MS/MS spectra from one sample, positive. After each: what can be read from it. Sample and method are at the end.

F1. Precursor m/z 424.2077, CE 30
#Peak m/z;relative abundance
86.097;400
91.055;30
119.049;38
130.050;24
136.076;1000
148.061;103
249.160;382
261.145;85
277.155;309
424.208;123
Peaks explained: 249.160 C14H21N2O2+, 136.076 C8H10NO+, 86.097 C5H12N+. Ion C20H30N3O7+, likely [M+H]+ of C20H29N3O7; structure open. (p = 0.97).
Structure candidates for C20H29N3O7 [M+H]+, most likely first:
0.49 Tyr-Leu-Glu, CC(C)CC(NC(=O)C(N)Cc1ccc(O)cc1)C(=O)NC(CCC(=O)O)C(=O)O
0.05 Tyr-Ile-Glu, CCC(C)C(NC(=O)C(N)Cc1ccc(O)cc1)C(=O)NC(CCC(=O)O)C(=O)O
0.46 other

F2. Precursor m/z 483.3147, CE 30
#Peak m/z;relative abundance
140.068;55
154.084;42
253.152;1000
Ion formula C22H44N4NaO6+; adduct and structure open. This ion alone may not settle the call. (p = 0.96).

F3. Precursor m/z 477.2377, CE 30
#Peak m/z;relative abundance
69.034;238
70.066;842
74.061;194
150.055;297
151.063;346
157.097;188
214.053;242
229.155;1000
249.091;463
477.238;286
Ion formula C20H37N4O7S+; adduct and structure open. (p = 0.97).

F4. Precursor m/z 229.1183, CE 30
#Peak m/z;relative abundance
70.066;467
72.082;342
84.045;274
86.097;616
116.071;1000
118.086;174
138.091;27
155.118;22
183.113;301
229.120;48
Ion C10H17N2O4+, likely [M+H]+ of C10H16N2O4; structure open. (p = 0.90).
Structure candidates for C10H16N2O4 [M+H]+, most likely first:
0.24 Pyroglutamylvaline, CC(C)C(NC(=O)C1CCC(=O)N1)C(=O)O
0.03 Hydroxyprolyl-Proline, O=C(O)C1CCCN1C(=O)C1CC(O)CN1
0.03 CC(C)C(N)C(=O)N1C(=O)CCC1C(=O)O
0.70 other

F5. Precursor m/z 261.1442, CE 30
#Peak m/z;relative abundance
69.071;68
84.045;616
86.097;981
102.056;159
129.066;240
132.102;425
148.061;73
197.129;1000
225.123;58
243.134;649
Ion C11H21N2O5+, likely [M+H]+ of C11H20N2O5; structure open. (p = 0.98).
Structure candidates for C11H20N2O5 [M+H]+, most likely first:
0.43 glutamylisoleucine, CCC(C)C(NC(=O)C(N)CCC(=O)O)C(=O)O
0.03 Glu-Leu, CC(C)CC(NC(=O)C(N)CCC(=O)O)C(=O)O
0.03 gamma-Glu-Ile, CCC(C)C(NC(=O)CCC(N)C(=O)O)C(=O)O
0.51 other

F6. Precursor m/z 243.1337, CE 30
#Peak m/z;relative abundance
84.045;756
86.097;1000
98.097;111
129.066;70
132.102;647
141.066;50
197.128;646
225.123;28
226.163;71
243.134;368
Ion formula C11H19N2O4+; adduct and structure open. Likely class: Carboxylic acids and derivatives. Possibly formed in the source. (p = 1.00).

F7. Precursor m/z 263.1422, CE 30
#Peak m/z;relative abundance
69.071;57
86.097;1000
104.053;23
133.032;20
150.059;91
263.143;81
Fragments: 150.059 C5H12NO2S+, 86.097 C5H12N+, 69.071 C5H9+. Ion formula C11H23N2O3S+; adduct and structure open. (p = 0.95).

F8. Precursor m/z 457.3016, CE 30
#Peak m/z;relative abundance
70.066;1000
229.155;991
Ion formula C22H41N4O6+; adduct and structure open. Likely class: Carboxylic acids and derivatives. (p = 0.98).

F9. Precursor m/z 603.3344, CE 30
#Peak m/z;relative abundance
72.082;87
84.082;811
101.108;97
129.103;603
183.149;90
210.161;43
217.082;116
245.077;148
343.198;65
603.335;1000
Ion C26H47N6O10+, likely [M+H]+ of C26H46N6O10; structure open. (p = 0.96).

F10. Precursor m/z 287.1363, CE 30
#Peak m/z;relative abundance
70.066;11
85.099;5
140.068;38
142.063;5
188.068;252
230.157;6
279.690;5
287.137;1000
Peaks explained: 188.068 C9H11NNaO2+, 140.068 C5H11NNaO2+. Ion C14H20N2NaO3+, likely [M+Na]+ of C14H20N2O3; structure open. Likely class: Carboxylic acids and derivatives. (p = 0.99).
Structure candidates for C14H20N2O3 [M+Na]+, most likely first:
0.12 Phenylalanylvaline, CC(C)C(NC(=O)C(N)Cc1ccccc1)C(=O)O
0.09 Valylphenylalanine, CC(C)C(N)C(=O)NC(Cc1ccccc1)C(=O)O
0.06 CC(C)C(NC(=O)CNCc1ccccc1)C(=O)O
0.73 other

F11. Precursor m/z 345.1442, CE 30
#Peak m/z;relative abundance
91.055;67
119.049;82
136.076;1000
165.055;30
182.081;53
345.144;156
Tyr-Tyr, C18H20N2O5, [M+H]+, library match (level 2). SMILES OC(=NC(Cc1ccc(O)cc1)C(=O)O)C(N)Cc1ccc(O)cc1.

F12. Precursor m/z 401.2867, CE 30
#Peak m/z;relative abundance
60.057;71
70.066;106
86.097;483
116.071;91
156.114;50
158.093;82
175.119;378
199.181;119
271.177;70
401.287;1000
Peaks explained: 175.119 C6H15N4O2+, 86.097 C5H12N+. isoleucylleucylarginine, CCC(C)C(N)C(=O)NC(CC(C)C)C(=O)NC(CCCN=C(N)N)C(=O)O or a close isomer (C18H36N6O4, [M+H]+). (p = 0.98).
Structure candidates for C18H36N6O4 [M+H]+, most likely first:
0.30 leucylleucylarginine, CC(C)CC(N)C(=O)NC(CC(C)C)C(=O)NC(CCCN=C(N)N)C(=O)O
0.04 isoleucylleucylarginine, CCC(C)C(N)C(=O)NC(CC(C)C)C(=O)NC(CCCN=C(N)N)C(=O)O
0.03 leucylisoleucylarginine, CCC(C)C(NC(=O)C(N)CC(C)C)C(=O)NC(CCCN=C(N)N)C(=O)O
0.63 other

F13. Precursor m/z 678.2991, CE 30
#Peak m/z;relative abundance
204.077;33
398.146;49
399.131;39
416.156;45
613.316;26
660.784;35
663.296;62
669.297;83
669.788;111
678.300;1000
Unassigned.

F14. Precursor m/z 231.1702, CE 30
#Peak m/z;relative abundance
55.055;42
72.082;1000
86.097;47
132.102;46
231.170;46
Ion formula C11H23N2O3+; adduct and structure open. Likely class: Carboxylic acids and derivatives. (p = 1.00).

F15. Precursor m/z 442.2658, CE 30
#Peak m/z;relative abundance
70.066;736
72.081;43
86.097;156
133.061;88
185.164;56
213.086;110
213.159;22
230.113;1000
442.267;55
Ion C20H36N5O6+, likely [M+H]+ of C20H35N5O6; structure open. (p = 1.00).
Structure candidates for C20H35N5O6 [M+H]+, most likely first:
0.07 CC(C)CC(N)C(=O)NC(C(=O)N1CCCC1C(=O)NC(CC(N)=O)C(=O)O)C(C)C (in silico)
0.04 CCC(C)C(N)C(=O)NC(C(=O)N1CCCC1C(=O)NC(CC(N)=O)C(=O)O)C(C)C (in silico)
0.89 other

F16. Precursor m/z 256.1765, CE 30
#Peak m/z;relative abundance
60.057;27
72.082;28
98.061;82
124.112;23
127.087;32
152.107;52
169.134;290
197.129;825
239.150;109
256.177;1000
Ion C11H22N5O2+, likely [M+H]+ of C11H21N5O2; structure open. (p = 0.97).
Structure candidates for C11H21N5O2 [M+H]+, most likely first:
0.18 CC(C)C1NC(=O)C(CCCNC(=N)N)NC1=O (in silico)
0.82 other

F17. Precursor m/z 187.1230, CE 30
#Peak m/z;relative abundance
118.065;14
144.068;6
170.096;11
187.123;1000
Peaks explained: 170.096 C12H12N+, 118.065 C8H8N+. Ion C12H15N2+, likely [M+H]+ of C12H14N2; structure open. (p = 0.98).
Structure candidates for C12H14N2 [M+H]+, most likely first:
0.33 N-(1-Naphthyl)ethylenediamine, NCCNc1cccc2ccccc12
0.06 1-methyl-4,4a,9,9a-tetrahydro-3H-pyrido[3,4-b]indole, CC1=NCCC2c3ccccc3NC12
0.61 other

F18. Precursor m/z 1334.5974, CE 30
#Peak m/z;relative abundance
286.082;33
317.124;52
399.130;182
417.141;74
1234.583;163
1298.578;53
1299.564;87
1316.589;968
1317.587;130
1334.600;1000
No confident match or formula.

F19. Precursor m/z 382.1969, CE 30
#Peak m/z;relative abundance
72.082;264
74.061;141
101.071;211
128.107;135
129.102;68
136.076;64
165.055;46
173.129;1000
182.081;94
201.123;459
Fragments: 201.123 C9H17N2O3+, 173.129 C8H17N2O2+, 101.071 C4H9N2O+, 72.082 C4H10N+. Ion C18H28N3O6+, likely [M+H]+ of C18H27N3O6; structure open. (p = 0.98).
Structure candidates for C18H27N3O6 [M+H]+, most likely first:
0.50 Thr-Val-Tyr, CC(C)C(NC(=O)C(N)C(C)O)C(=O)NC(Cc1ccc(O)cc1)C(=O)O
0.04 Val-Thr-Tyr, CC(C)C(N)C(=O)NC(C(=O)NC(Cc1ccc(O)cc1)C(=O)O)C(C)O
0.46 other

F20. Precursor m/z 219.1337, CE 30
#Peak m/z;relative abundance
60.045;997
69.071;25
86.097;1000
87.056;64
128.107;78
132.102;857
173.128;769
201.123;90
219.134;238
Diagnostic: 86.097 leucine/isoleucine immonium. Neutral formula C9H18N2O4 ([M+H]+); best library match Serylleucine, SMILES CC(C)CC(NC(=O)C(N)CO)C(=O)O. Stereochemistry is not determined.

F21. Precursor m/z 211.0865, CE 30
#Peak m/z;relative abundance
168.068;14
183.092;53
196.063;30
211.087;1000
Ion C13H11N2O+, likely [M+H]+ of C13H10N2O; structure open. (p = 0.98).
Structure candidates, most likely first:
0.22 Pyocyanin, C[n+]1c2ccccc2nc2c([O-])cccc21 as [M+H]+
0.04 C[n+]1c2ccccc2nc2cc(O)ccc21 as [M]+
0.74 other

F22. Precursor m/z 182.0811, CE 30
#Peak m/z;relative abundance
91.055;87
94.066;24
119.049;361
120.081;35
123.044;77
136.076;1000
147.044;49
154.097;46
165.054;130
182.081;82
Assigned ions: 136.076 C8H10NO+, 119.049 C8H7O+. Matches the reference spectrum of Tyrosine. Formula C9H11NO3, ion [M+H]+, structure NC(Cc1ccc(O)cc1)C(=O)O. A positional isomer or stereoisomer could give the same spectrum.

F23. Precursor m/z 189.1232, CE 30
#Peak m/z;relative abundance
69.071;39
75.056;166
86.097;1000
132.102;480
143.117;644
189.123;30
Ion C8H17N2O3+, likely [M+H]+ of C8H16N2O3; structure open. (p = 0.98).
Structure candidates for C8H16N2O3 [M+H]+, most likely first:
0.16 Gly-Ile, CCC(C)C(NC(=O)CN)C(=O)O
0.12 Gly-Leu, CC(C)CC(NC(=O)CN)C(=O)O
0.72 other

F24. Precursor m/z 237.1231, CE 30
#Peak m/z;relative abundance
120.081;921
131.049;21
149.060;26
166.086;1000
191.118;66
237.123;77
Ion C12H17N2O3+, likely [M+H]+ of C12H16N2O3; structure open. (p = 1.00).
Structure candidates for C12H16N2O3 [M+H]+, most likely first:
0.31 Ala-phe, CC(N)C(=O)NC(Cc1ccccc1)C(=O)O
0.69 other

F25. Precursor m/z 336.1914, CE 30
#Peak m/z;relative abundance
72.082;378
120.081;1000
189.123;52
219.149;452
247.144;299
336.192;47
Ion C17H26N3O4+, likely [M+H]+ of C17H25N3O4; structure open. (p = 0.99).
Structure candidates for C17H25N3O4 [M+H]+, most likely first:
0.45 Phe-Val-Ala, CC(NC(=O)C(NC(=O)C(N)Cc1ccccc1)C(C)C)C(=O)O
0.08 Phe-Ala-Val, CC(NC(=O)C(N)Cc1ccccc1)C(=O)NC(C(=O)O)C(C)C
0.47 other

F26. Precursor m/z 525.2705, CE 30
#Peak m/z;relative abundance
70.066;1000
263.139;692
Ion formula C28H37N4O6+; adduct and structure open. Likely class: Carboxylic acids and derivatives. (p = 0.99).

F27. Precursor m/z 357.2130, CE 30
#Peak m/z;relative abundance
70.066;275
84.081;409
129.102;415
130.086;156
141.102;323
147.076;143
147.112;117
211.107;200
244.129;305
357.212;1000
Main product ions: 211.107 C10H15N2O3+, 141.102 C7H13N2O+, 130.086 C6H12NO2+, 129.102 C6H13N2O+, 84.081 C5H10N+, 70.066 C4H8N+. Ion formula C16H29N4O5+; adduct and structure open. (p = 0.99).
Structure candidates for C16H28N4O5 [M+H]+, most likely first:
0.26 PyroGlu-Val-Lys, CC(C)C(NC(=O)C1CCC(=O)N1)C(=O)NC(CCCCN)C(=O)O
0.74 other

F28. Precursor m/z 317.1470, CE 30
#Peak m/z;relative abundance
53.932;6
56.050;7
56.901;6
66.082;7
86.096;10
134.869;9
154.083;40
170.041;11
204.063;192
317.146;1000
Not annotated.

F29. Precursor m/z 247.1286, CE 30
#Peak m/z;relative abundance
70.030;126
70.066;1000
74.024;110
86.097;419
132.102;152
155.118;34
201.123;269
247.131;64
Ion C10H19N2O5+, likely [M+H]+ of C10H18N2O5; structure open. Likely class: Carboxylic acids and derivatives. (p = 0.98).
Structure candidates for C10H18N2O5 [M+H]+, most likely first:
0.10 Ile-Asp, CCC(C)C(N)C(=O)NC(CC(=O)O)C(=O)O
0.04 Leu-Asp, CC(C)CC(N)C(=O)NC(CC(=O)O)C(=O)O
0.04 beta-Aspartylleucine, CC(C)CC(NC(=O)CC(N)C(=O)O)C(=O)O
0.82 other

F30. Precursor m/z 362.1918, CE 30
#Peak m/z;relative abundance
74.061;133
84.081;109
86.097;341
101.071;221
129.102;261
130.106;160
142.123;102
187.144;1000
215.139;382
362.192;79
Peaks explained: 215.139 C10H19N2O3+, 187.144 C9H19N2O2+. Ion C15H28N3O7+, likely [M+H]+ of C15H27N3O7; structure open. (p = 0.97).

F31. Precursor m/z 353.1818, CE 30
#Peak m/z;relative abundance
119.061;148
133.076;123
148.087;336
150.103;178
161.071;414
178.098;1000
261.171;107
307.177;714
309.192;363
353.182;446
Ion C16H25N4O5+, likely [M+H]+ of C16H24N4O5; structure open. Likely class: Carboxylic acids and derivatives. (p = 0.96).

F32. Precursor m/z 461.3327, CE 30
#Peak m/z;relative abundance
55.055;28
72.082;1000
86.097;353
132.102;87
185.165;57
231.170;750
Fragments: 231.170 C11H23N2O3+, 132.102 C6H14NO2+, 86.097 C5H12N+, 72.082 C4H10N+. Ion formula C22H45N4O6+; adduct and structure open. (p = 0.98).

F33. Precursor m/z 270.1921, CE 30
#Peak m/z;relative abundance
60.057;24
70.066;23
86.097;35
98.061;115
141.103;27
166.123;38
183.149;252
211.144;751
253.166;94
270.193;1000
Ion C12H24N5O2+, likely [M+H]+ of C12H23N5O2; structure open. (p = 0.99).
Structure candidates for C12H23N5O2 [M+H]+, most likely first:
0.44 cyclo(L-Leu-Arg), CC(C)CC1NC(=O)C(CCCNC(=N)N)NC1=O
0.07 CCC(C)C1NC(=O)C(CCCNC(=N)N)NC1=O (in silico)
0.49 other

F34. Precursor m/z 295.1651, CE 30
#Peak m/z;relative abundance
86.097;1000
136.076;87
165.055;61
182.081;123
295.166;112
Fragments: 182.081 C9H12NO3+, 165.055 C9H9O3+, 136.076 C8H10NO+, 86.097 C5H12N+. Ion formula C15H23N2O4+; adduct and structure open. Likely class: Carboxylic acids and derivatives. (p = 1.00).

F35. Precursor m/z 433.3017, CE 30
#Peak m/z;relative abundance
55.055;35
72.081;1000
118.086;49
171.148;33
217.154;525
Ion formula C20H41N4O6+; adduct and structure open. Likely class: Carboxylic acids and derivatives. (p = 1.00).

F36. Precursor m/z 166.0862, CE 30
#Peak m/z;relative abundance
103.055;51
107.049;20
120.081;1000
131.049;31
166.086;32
Fragment formulas: 120.081 C8H10N+, 103.055 C8H7+. Ion formula C9H12NO2+; adduct and structure open. (p = 1.00).

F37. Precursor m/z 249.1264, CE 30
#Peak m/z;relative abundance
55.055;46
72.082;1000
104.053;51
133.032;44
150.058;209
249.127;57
[M+H]+ of C10H20N2O3S; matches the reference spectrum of CSCCC(NC(=O)C(N)C(C)C)C(=O)O. A positional isomer or stereoisomer could give the same spectrum.

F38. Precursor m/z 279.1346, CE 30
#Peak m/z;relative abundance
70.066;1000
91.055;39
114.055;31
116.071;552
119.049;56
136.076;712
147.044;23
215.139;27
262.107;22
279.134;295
Level 2: tyrosyl-proline | C14H18N2O4 | [M+H]+ | NC(Cc1ccc(O)cc1)C(=O)N1CCCC1C(=O)O.
